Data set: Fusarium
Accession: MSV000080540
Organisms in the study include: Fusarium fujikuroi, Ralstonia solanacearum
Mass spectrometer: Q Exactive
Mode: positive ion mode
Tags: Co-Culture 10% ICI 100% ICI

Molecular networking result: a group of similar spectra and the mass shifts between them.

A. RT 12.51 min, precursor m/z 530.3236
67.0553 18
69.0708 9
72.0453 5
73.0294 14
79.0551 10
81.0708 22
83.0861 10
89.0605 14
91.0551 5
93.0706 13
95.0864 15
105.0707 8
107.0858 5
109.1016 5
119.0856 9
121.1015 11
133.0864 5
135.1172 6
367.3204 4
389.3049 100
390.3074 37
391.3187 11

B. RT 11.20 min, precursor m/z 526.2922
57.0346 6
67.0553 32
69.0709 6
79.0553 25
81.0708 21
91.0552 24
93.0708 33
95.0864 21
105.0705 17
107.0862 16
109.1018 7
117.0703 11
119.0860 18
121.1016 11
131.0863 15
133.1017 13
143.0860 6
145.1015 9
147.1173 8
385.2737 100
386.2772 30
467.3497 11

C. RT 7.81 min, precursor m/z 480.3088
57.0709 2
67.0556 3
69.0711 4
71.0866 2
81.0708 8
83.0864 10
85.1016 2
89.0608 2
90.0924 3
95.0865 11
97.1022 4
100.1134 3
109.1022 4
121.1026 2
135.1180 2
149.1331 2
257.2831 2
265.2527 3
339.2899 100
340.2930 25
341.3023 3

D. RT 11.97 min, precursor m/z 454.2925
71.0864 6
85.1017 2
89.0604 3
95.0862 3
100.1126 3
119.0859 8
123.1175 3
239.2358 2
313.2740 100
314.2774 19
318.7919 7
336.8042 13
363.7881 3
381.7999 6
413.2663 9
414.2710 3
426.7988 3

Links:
A = C +C4H2 (50.0148)
C = D +C2H2 (26.0163)
A = B +H4 (4.0314)

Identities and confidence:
C: Lipid: LPE 18:1 (C23H46NO7P, [M+H]+).
A: Lipid: LPE 22:4 (C27H48NO7P, [M+H]+).
D: LPE 16:0, C21H44NO7P, [M+H]+; lysophosphatidylethanolamine by its class-specific fragments.
B: Level 3: LPE 22:6 | C27H44NO7P | [M+H]+.
